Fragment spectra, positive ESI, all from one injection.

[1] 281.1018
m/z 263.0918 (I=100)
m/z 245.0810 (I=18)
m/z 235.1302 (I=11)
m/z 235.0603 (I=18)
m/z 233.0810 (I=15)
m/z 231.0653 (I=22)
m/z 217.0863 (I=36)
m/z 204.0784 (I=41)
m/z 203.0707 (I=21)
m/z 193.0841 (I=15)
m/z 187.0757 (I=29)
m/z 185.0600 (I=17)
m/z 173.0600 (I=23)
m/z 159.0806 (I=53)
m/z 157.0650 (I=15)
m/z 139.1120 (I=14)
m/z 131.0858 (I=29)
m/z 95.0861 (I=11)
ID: Likely formula C14H16O6 ([M+H]+, ion C14H17O6+). Observed at 11.6 min.
Peak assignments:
- 95.0861 C7H11+
- 131.0858 C10H11+
- 157.0650 C11H9O+
- 159.0806 C11H11O+
- 173.0600 C11H9O2+
- 185.0600 C12H9O2+ loss of C2H8O4
- 187.0757 C12H11O2+ loss of C2H6O4
- 203.0707 C12H11O3+ loss of C2H6O3
- 204.0784 C12H12O3+•
- 217.0863 C13H13O3+ loss of CH2O2 + H2O
- 231.0653 C13H11O4+ loss of CH6O2
- 233.0810 C13H13O4+ loss of CH4O2
- 235.0603 C12H11O5+ loss of C2H6O
- 245.0810 C14H13O4+ loss of 2 H2O
- 263.0918 C14H15O5+ loss of H2O

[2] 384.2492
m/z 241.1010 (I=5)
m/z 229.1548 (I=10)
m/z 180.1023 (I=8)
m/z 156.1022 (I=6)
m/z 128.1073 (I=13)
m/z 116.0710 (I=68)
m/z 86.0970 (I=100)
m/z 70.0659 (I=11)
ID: Likely formula C19H33N3O5 ([M+H]+, ion C19H34N3O5+). Class: Carboxylic acids and derivatives. Observed at 11.6 min.
Structure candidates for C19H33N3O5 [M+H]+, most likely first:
- CCC(C)C(NC(C)=O)C(=O)NC(C(=O)N1CCCC1C(=O)O)C(C)CC (in silico): 6%
- CCC(C)C(NC(C)=O)C(=O)NC(CC(C)C)C(=O)N1CCCC1C(=O)O (in silico): 5%
- other: 89%
Peak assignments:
- 70.0659 C4H8N+
- 86.0970 C5H12N+
- 116.0710 C5H10NO2+
- 128.1073 C7H14NO+
- 156.1022 C8H14NO2+
- 180.1023 C10H14NO2+
- 229.1548 C11H21N2O3+

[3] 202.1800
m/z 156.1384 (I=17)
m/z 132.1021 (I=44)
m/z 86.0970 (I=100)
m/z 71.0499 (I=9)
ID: Likely formula C11H23NO2 ([M+H]+, ion C11H24NO2+). Class: Carboxylic acids and derivatives. Observed at 11.6 min.
Peak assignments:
- 71.0499 C4H7O+
- 86.0970 C5H12N+
- 132.1021 C6H14NO2+ loss of C5H10
- 156.1384 C9H18NO+ loss of C2H6O

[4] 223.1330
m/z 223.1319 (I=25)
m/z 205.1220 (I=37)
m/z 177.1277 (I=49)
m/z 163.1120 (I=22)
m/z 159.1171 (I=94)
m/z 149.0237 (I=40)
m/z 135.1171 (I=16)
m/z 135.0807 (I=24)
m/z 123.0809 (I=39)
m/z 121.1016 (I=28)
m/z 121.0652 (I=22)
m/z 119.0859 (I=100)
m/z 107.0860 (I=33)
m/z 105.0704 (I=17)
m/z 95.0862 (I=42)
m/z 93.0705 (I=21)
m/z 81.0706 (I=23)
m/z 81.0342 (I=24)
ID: Level 3: related to the [M+H]+ ion of parthenolide, C=C1C(=O)OC2C1CCC(C)=CCCC1(C)OC21, with -C2H2 (-26.0157 Da). That gives C13H18O3 ([M+H]+). Probably C2H2 fewer; the site is not known. The scaffold is a hypothesis. Observed at 11.7 min.
Peak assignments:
- 81.0706 C6H9+
- 93.0705 C7H9+
- 95.0862 C7H11+
- 105.0704 C8H9+
- 107.0860 C8H11+
- 119.0859 C9H11+
- 121.0652 C8H9O+
- 121.1016 C9H13+
- 123.0809 C8H11O+
- 135.0807 C9H11O+ loss of C4H8O2
- 135.1171 C10H15+ loss of C3H4O3
- 159.1171 C12H15+ loss of CH2O2 + H2O
- 163.1120 C11H15O+ loss of C2H4O2
- 177.1277 C12H17O+ loss of CH2O2
- 223.1319 C13H19O3+ (precursor)

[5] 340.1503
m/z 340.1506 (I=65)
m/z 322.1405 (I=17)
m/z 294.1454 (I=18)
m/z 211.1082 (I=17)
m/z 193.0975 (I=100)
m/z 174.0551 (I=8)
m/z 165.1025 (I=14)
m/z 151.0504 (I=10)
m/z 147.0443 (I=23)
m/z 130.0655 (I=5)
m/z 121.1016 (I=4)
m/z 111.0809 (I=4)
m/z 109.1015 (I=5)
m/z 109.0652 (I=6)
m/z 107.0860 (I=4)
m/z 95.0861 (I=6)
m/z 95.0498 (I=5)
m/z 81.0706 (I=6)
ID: Likely formula C15H21N3O6 ([M+H]+, ion C15H22N3O6+). Class: Carboxylic acids and derivatives. Observed at 11.8 min.
Peak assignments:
- 81.0706 C6H9+
- 95.0498 C6H7O+
- 95.0861 C7H11+
- 107.0860 C8H11+
- 109.0652 C7H9O+
- 109.1015 C8H13+
- 111.0809 C7H11O+
- 121.1016 C9H13+
- 130.0655 C9H8N+
- 147.0443 C9H7O2+
- 151.0504 C7H7N2O2+
- 165.1025 C9H13N2O+
- 174.0551 C10H8NO2+
- 193.0975 C10H13N2O2+
- 211.1082 C10H15N2O3+
- 294.1454 C14H20N3O4+ loss of CH2O2
- 322.1405 C15H20N3O5+ loss of H2O
- 340.1506 C15H22N3O6+ (precursor)

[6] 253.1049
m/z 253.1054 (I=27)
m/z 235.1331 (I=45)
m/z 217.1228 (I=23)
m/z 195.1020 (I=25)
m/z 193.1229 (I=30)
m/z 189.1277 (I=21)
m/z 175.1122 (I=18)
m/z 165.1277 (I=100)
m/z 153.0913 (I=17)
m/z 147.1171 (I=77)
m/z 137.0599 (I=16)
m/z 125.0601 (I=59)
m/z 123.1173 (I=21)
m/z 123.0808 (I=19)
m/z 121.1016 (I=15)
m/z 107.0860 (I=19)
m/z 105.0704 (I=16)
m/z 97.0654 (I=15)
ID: Composition C11H18NaO5+; not identified further. This ion alone may not settle the call. Observed at 11.8 min.
Peak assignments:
- 97.0654 C6H9O+
- 105.0704 C8H9+
- 107.0860 C8H11+
- 121.1016 C9H13+
- 123.0808 C8H11O+
- 123.1173 C9H15+
- 125.0601 C7H9O2+
- 137.0599 C8H9O2+
- 153.0913 C9H13O2+
- 195.1020 C11H15O3+ loss of H3NaO2
- 253.1054 C11H18NaO5+ (precursor)

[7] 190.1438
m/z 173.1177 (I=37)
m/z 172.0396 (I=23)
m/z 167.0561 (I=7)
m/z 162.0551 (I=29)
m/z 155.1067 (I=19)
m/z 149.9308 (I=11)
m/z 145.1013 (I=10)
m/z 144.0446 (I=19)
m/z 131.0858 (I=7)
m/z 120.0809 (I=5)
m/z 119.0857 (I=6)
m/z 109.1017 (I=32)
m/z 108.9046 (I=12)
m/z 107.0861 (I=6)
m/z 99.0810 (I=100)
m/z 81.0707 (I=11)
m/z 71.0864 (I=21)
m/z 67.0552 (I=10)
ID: Likely formula C9H16O3 ([M+NH4]+, ion C9H20NO3+). Observed at 12.0 min.
Peak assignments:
- 67.0552 C5H7+
- 71.0864 C5H11+
- 81.0707 C6H9+
- 99.0810 C6H11O+ loss of C3H9NO2
- 107.0861 C8H11+ loss of CH9NO3
- 109.1017 C8H13+ loss of CH7NO3
- 119.0857 C9H11+ loss of H9NO3
- 155.1067 C9H15O2+ loss of H2O + NH3
- 173.1177 C9H17O3+ loss of NH3

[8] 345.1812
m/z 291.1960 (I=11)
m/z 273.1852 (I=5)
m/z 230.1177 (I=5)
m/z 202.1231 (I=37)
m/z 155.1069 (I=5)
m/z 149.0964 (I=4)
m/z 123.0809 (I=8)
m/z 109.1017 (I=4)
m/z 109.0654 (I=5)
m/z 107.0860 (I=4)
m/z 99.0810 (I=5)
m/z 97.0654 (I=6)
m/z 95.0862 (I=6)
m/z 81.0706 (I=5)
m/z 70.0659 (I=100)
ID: Likely formula C19H24N2O4 ([M+H]+, ion C19H25N2O4+). Observed at 12.0 min.
Peak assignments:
- 70.0659 C4H8N+
- 81.0706 C6H9+
- 95.0862 C7H11+
- 97.0654 C6H9O+
- 99.0810 C6H11O+
- 107.0860 C8H11+
- 109.0654 C7H9O+
- 109.1017 C8H13+
- 123.0809 C8H11O+
- 149.0964 C10H13O+
- 155.1069 C9H15O2+
- 202.1231 C13H16NO+
- 230.1177 C14H16NO2+
- 273.1852 C18H25O2+ loss of CN2O2

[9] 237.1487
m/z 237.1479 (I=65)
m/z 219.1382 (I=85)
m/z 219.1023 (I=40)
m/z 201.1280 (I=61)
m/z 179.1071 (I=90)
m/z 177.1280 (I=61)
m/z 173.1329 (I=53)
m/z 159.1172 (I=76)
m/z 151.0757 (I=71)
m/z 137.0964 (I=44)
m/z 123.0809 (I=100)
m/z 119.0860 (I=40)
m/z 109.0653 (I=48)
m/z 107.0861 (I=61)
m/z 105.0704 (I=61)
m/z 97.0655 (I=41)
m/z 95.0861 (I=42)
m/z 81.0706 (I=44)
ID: Unassigned. Observed at 12.0 min.

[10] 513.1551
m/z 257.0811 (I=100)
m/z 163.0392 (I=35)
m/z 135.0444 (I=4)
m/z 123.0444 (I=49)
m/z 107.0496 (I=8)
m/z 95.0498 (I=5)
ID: Composition C30H25O8+; not identified further. Class: Isoflavonoids. Observed at 12.0 min.
Peak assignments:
- 95.0498 C6H7O+
- 107.0496 C7H7O+
- 123.0444 C7H7O2+
- 135.0444 C8H7O2+
- 163.0392 C9H7O3+
- 257.0811 C15H13O4+

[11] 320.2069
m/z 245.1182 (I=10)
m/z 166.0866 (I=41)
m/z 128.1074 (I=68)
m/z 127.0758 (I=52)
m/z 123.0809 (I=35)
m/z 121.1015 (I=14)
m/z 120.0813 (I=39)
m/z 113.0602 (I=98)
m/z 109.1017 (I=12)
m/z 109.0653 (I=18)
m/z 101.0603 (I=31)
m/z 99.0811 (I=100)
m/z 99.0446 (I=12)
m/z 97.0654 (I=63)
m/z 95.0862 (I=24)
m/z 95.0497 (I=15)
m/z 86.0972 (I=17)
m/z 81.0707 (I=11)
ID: Composition C15H30NO6+; not identified further. Observed at 12.1 min.
Peak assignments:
- 81.0707 C6H9+
- 95.0497 C6H7O+
- 95.0862 C7H11+
- 97.0654 C6H9O+
- 99.0446 C5H7O2+
- 99.0811 C6H11O+
- 101.0603 C5H9O2+
- 109.0653 C7H9O+
- 109.1017 C8H13+
- 113.0602 C6H9O2+
- 121.1015 C9H13+
- 123.0809 C8H11O+
- 127.0758 C7H11O2+
- 166.0866 C9H12NO2+

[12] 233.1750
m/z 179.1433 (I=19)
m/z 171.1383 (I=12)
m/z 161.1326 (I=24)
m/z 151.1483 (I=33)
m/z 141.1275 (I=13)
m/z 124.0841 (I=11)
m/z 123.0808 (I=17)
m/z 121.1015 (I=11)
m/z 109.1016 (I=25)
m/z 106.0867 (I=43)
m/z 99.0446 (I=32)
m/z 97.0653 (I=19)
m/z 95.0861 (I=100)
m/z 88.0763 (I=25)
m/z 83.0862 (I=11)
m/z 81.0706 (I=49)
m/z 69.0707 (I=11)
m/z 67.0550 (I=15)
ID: Likely formula C12H24O4 ([M+H]+, ion C12H25O4+). Observed at 12.2 min.
Peak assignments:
- 67.0550 C5H7+
- 69.0707 C5H9+
- 81.0706 C6H9+
- 83.0862 C6H11+
- 95.0861 C7H11+
- 97.0653 C6H9O+
- 99.0446 C5H7O2+
- 109.1016 C8H13+
- 121.1015 C9H13+
- 123.0808 C8H11O+
- 141.1275 C9H17O+ loss of C3H8O3
- 151.1483 C11H19+ loss of CH6O4
- 161.1326 C12H17+ loss of H8O4
- 171.1383 C10H19O2+ loss of C2H6O2
- 179.1433 C12H19O+ loss of 3 H2O

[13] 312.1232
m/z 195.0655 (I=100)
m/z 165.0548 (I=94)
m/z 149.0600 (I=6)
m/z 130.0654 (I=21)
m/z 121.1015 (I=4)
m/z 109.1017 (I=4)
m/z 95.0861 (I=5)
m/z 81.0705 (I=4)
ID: Composition C18H18NO4+; not identified further. Observed at 12.2 min.
Peak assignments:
- 81.0705 C6H9+
- 95.0861 C7H11+
- 109.1017 C8H13+
- 121.1015 C9H13+
- 130.0654 C9H8N+
- 149.0600 C9H9O2+
- 165.0548 C9H9O3+
- 195.0655 C10H11O4+

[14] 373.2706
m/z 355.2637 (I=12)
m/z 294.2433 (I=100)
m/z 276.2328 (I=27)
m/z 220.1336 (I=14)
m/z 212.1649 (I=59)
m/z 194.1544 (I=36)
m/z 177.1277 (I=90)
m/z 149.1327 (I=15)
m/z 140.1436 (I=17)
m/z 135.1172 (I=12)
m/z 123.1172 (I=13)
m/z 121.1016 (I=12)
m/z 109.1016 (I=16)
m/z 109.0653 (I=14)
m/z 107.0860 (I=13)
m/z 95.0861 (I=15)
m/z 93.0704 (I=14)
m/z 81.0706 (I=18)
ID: Formula C19H36N2O5 ([M+H]+), rings plus double bonds: 3. No structure assigned. Observed at 12.2 min.
Peak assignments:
- 81.0706 C6H9+
- 93.0704 C7H9+
- 95.0861 C7H11+
- 107.0860 C8H11+
- 109.0653 C7H9O+
- 109.1016 C8H13+
- 121.1016 C9H13+
- 123.1172 C9H15+
- 135.1172 C10H15+
- 140.1436 C9H18N+
- 149.1327 C11H17+
- 177.1277 C12H17O+
- 194.1544 C12H20NO+
- 212.1649 C12H22NO2+
- 276.2328 C18H30NO+ loss of CH7NO4
- 294.2433 C18H32NO2+ loss of CH5NO3

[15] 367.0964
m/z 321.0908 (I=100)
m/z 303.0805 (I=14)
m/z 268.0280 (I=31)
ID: Likely formula C16H18N2O6S ([M+H]+, ion C16H19N2O6S+). Class: Carboxylic acids and derivatives. Observed at 12.2 min.
Peak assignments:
- 268.0280 C11H10NO5S+ loss of C5H9NO
- 303.0805 C15H15N2O3S+ loss of CH2O2 + H2O
- 321.0908 C15H17N2O4S+ loss of CH2O2

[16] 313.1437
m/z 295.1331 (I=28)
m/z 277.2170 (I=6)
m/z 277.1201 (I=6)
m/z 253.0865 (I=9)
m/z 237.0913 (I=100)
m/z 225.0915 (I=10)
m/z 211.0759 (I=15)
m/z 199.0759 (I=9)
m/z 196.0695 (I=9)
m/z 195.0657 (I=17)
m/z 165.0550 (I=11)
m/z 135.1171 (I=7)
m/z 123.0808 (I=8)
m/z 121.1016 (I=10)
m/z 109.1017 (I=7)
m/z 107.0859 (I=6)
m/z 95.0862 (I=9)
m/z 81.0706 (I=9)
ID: Composition C19H21O4+; not identified further. Observed at 12.2 min.
Peak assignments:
- 81.0706 C6H9+
- 95.0862 C7H11+
- 107.0859 C8H11+
- 109.1017 C8H13+
- 121.1016 C9H13+
- 123.0808 C8H11O+
- 135.1171 C10H15+
- 165.0550 C9H9O3+
- 195.0657 C10H11O4+
- 199.0759 C13H11O2+
- 211.0759 C14H11O2+
- 225.0915 C15H13O2+ loss of C4H8O2
- 237.0913 C16H13O2+ loss of C3H8O2
- 253.0865 C16H13O3+ loss of C3H8O
- 295.1331 C19H19O3+ loss of H2O

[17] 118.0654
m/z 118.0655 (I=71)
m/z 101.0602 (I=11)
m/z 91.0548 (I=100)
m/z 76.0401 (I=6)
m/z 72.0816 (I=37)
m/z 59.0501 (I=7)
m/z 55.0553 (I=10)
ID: Composition C8H8N+; not identified further. Observed at 12.3 min.
Peak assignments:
- 91.0548 C7H7+ loss of HCN
- 118.0655 C8H8N+ (precursor)

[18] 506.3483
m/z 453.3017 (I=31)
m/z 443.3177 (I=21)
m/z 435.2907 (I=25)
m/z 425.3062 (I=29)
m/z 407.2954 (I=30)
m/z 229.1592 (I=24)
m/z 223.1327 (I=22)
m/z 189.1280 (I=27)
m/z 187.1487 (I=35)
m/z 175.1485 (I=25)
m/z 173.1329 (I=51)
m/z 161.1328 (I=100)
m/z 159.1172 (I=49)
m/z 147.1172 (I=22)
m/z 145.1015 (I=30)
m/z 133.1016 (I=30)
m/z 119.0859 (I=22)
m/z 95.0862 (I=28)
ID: Composition C29H48NO6+; not identified further. Observed at 12.4 min.
Peak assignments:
- 95.0862 C7H11+
- 119.0859 C9H11+
- 133.1016 C10H13+
- 145.1015 C11H13+
- 147.1172 C11H15+
- 159.1172 C12H15+
- 161.1328 C12H17+
- 173.1329 C13H17+
- 175.1485 C13H19+
- 187.1487 C14H19+
- 189.1280 C13H17O+
- 223.1327 C13H19O3+
- 229.1592 C16H21O+
- 407.2954 C28H39O2+ loss of CH9NO4
- 425.3062 C28H41O3+ loss of CH7NO3
- 435.2907 C29H39O3+ loss of H9NO3
- 443.3177 C28H43O4+ loss of CH5NO2
- 453.3017 C29H41O4+ loss of 2 H2O + NH3

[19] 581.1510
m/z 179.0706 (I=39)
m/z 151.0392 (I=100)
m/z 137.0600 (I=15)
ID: Tentative composition C26H29O15+. This ion alone may not settle the call. Observed at 12.5 min.
Peak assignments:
- 137.0600 C8H9O2+
- 151.0392 C8H7O3+
- 179.0706 C10H11O3+

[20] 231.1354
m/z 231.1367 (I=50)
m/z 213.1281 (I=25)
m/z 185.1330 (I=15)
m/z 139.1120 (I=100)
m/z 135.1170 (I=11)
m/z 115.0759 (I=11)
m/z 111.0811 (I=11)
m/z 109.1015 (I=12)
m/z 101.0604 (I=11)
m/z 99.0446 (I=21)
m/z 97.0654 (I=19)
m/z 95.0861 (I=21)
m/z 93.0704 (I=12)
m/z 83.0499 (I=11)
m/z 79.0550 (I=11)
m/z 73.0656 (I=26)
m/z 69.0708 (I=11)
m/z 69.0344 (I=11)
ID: Composition C13H20NaO2+; not identified further. This ion alone may not settle the call. Observed at 12.6 min.
Peak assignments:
- 69.0344 C4H5O+
- 69.0708 C5H9+
- 73.0656 C4H9O+
- 79.0550 C6H7+
- 83.0499 C5H7O+
- 93.0704 C7H9+
- 95.0861 C7H11+
- 97.0654 C6H9O+
- 99.0446 C5H7O2+
- 101.0604 C5H9O2+
- 109.1015 C8H13+
- 111.0811 C7H11O+
- 115.0759 C6H11O2+
- 135.1170 C10H15+ loss of C3H5NaO2
- 139.1120 C9H15O+ loss of C4H5NaO
- 231.1367 C13H20NaO2+ (precursor)

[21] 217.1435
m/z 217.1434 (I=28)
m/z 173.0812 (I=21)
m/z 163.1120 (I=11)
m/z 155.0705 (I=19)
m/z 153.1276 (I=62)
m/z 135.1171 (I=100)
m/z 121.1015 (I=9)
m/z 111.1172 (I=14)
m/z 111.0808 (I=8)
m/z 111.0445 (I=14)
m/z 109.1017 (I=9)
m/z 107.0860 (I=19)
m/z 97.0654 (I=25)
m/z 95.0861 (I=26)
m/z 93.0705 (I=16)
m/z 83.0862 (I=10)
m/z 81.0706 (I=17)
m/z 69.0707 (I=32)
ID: Composition C11H21O4+; not identified further. Observed at 12.6 min.
Peak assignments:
- 69.0707 C5H9+
- 81.0706 C6H9+
- 83.0862 C6H11+
- 93.0705 C7H9+
- 95.0861 C7H11+
- 97.0654 C6H9O+
- 107.0860 C8H11+
- 109.1017 C8H13+
- 111.0445 C6H7O2+
- 111.0808 C7H11O+
- 111.1172 C8H15+
- 121.1015 C9H13+ loss of C2H8O4
- 135.1171 C10H15+ loss of CH6O4
- 153.1276 C10H17O+ loss of CH2O2 + H2O
- 155.0705 C8H11O3+ loss of C3H10O
- 163.1120 C11H15O+ loss of 3 H2O
- 173.0812 C8H13O4+ loss of C3H8
- 217.1434 C11H21O4+ (precursor)

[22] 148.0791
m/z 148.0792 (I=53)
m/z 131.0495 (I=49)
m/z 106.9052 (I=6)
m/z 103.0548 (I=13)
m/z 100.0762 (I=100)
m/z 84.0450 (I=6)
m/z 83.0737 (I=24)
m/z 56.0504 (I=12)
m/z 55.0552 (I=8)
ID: Likely formula C6H13NOS ([M+H]+, ion C6H14NOS+). Observed at 12.6 min.
Peak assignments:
- 55.0552 C4H7+ loss of C2H7NOS
- 56.0504 C3H6N+ loss of C3H8OS
- 84.0450 C4H6NO+ loss of C2H8S
- 100.0762 C5H10NO+ loss of CH4S
- 148.0792 C6H14NOS+ (precursor)

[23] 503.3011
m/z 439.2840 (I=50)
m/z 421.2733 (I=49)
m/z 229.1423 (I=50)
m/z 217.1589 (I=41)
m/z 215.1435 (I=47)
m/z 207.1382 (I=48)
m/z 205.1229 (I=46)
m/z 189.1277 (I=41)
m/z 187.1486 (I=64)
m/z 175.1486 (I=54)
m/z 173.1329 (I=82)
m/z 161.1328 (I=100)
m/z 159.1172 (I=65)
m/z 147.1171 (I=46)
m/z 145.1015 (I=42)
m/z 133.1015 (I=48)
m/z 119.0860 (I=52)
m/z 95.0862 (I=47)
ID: Composition C29H43O7+; not identified further. Observed at 12.7 min.
Peak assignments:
- 95.0862 C7H11+
- 119.0860 C9H11+
- 133.1015 C10H13+
- 145.1015 C11H13+
- 147.1171 C11H15+
- 159.1172 C12H15+
- 161.1328 C12H17+
- 173.1329 C13H17+
- 175.1486 C13H19+
- 187.1486 C14H19+
- 189.1277 C13H17O+
- 205.1229 C13H17O2+
- 207.1382 C13H19O2+
- 215.1435 C15H19O+
- 217.1589 C15H21O+
- 439.2840 C28H39O4+ loss of CH2O2 + H2O

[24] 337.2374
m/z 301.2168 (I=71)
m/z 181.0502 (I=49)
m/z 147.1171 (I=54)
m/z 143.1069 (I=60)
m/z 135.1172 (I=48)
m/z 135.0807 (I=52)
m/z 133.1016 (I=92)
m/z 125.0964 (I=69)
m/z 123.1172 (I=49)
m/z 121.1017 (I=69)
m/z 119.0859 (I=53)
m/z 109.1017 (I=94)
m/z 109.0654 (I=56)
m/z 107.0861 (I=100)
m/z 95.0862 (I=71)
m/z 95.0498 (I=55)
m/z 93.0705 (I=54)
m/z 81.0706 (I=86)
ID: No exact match. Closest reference: FA 18:3;O2 ([M+H-H2O]+ 293.2111), shifted by +44.0262 (+C2H4O). That gives C20H33O4+. The formula is firmer than the structure. Observed at 12.7 min.
Peak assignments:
- 81.0706 C6H9+
- 93.0705 C7H9+
- 95.0498 C6H7O+
- 95.0862 C7H11+
- 107.0861 C8H11+
- 109.0654 C7H9O+
- 109.1017 C8H13+
- 119.0859 C9H11+
- 121.1017 C9H13+
- 123.1172 C9H15+
- 125.0964 C8H13O+
- 133.1016 C10H13+
- 135.0807 C9H11O+
- 135.1172 C10H15+
- 147.1171 C11H15+

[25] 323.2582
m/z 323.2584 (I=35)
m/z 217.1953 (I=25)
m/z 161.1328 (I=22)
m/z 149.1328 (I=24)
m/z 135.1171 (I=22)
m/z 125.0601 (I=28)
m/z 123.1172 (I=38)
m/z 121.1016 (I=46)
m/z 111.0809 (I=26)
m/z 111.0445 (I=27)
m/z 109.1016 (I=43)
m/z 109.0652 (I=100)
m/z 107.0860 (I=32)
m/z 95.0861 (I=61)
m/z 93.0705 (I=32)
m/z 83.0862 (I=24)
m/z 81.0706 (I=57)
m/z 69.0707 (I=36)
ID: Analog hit: FA 18:2 | [M+H]+ | delta +42.0106 | +C2H2O. That gives C20H34O3 ([M+H]+). Treat the relationship as a lead only. Observed at 12.7 min.
Peak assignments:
- 69.0707 C5H9+
- 81.0706 C6H9+
- 83.0862 C6H11+
- 93.0705 C7H9+
- 95.0861 C7H11+
- 107.0860 C8H11+
- 109.0652 C7H9O+
- 109.1016 C8H13+
- 111.0445 C6H7O2+
- 111.0809 C7H11O+
- 121.1016 C9H13+
- 123.1172 C9H15+
- 125.0601 C7H9O2+
- 135.1171 C10H15+
- 149.1328 C11H17+
- 161.1328 C12H17+
- 323.2584 C20H35O3+ (precursor)

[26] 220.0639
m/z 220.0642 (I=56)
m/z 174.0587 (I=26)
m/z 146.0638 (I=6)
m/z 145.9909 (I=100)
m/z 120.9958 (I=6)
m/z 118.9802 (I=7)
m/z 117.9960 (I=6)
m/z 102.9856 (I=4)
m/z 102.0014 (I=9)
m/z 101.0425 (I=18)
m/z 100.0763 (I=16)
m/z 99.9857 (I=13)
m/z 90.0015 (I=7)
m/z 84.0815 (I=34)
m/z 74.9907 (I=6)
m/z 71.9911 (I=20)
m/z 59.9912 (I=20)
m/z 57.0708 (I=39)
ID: Likely formula C8H13NO4S ([M+H]+, ion C8H14NO4S+). Observed at 12.8 min.
Peak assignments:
- 57.0708 C4H9+
- 59.9912 CH2NS+
- 71.9911 C2H2NS+
- 74.9907 C2H3OS+
- 84.0815 C5H10N+
- 90.0015 C2H4NOS+
- 99.9857 C3H2NOS+
- 100.0763 C5H10NO+
- 101.0425 C5H9S+
- 102.0014 C3H4NOS+
- 102.9856 C3H3O2S+
- 117.9960 C3H4NO2S+
- 118.9802 C3H3O3S+
- 120.9958 C3H5O3S+ loss of C5H9NO
- 145.9909 C4H4NO3S+ loss of C4H10O
- 146.0638 C6H12NOS+ loss of C2H2O3
- 174.0587 C7H12NO2S+ loss of CH2O2
- 220.0642 C8H14NO4S+ (precursor)

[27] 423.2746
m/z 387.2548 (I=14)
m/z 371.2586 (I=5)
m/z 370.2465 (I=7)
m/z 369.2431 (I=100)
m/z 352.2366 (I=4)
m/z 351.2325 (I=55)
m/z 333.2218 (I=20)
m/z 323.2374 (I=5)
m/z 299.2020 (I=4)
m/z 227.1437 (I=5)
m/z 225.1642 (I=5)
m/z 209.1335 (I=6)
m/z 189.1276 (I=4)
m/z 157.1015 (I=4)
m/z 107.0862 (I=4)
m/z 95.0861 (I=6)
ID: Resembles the [M+H]+ spectrum of 3alpha,6beta,7beta,12alpha-Tetrahydroxy-5beta-cholan-24-oic Acid (CC(CCC(=O)O)C1CCC2C3C(O)C(O)C4CC(O)CCC4(C)C3CC(O)C12C, m/z 425.2898); the precursor differs by -H2. Ion C24H39O6+, neutral C24H38O6. Treat the relationship as a lead only. Observed at 12.8 min.
Peak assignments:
- 107.0862 C8H11+
- 157.1015 C12H13+
- 209.1335 C16H17+
- 225.1642 C17H21+
- 227.1437 C16H19O+
- 323.2374 C23H31O+
- 333.2218 C24H29O+ loss of H10O5
- 351.2325 C24H31O2+ loss of H8O4
- 369.2431 C24H33O3+ loss of 3 H2O
- 387.2548 C24H35O4+ loss of 2 H2O

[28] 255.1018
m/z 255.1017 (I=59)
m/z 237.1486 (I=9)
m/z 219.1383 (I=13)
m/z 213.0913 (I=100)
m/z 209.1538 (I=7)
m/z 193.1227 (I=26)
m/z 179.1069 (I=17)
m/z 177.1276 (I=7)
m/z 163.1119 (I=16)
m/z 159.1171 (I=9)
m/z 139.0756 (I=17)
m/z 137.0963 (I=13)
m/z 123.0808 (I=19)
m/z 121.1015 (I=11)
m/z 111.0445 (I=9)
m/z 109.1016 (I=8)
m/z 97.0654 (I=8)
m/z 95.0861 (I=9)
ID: Composition C16H15O3+; not identified further. Observed at 12.9 min.
Peak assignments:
- 97.0654 C6H9O+
- 111.0445 C6H7O2+
- 123.0808 C8H11O+
- 139.0756 C8H11O2+
- 213.0913 C14H13O2+ loss of C2H2O
- 255.1017 C16H15O3+ (precursor)

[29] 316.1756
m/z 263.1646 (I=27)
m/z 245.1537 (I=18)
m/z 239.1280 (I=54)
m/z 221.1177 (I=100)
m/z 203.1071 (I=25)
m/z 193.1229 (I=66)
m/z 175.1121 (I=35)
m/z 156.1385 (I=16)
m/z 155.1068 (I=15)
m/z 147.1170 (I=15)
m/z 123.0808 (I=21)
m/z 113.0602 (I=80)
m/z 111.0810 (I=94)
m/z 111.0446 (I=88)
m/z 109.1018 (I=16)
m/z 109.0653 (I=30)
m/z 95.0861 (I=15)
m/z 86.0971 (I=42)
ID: Composition C15H26NO6+; not identified further. Observed at 13.0 min.
Peak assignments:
- 95.0861 C7H11+
- 109.0653 C7H9O+
- 109.1018 C8H13+
- 111.0446 C6H7O2+
- 111.0810 C7H11O+
- 113.0602 C6H9O2+
- 123.0808 C8H11O+
- 147.1170 C11H15+
- 155.1068 C9H15O2+
- 156.1385 C9H18NO+
- 175.1121 C12H15O+
- 193.1229 C12H17O2+
- 203.1071 C13H15O2+
- 221.1177 C13H17O3+ loss of C2H9NO3
- 239.1280 C13H19O4+ loss of C2H7NO2

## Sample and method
Source: Mus musculus
MS platform: Q-Exactive
Study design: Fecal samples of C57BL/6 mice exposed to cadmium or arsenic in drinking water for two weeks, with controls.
Material: feces
Strain: C57BL/6
Time: 2 weeks exposure
Medium: drinking water
Method: nanoLC Q-Exactive positive DDA
Study: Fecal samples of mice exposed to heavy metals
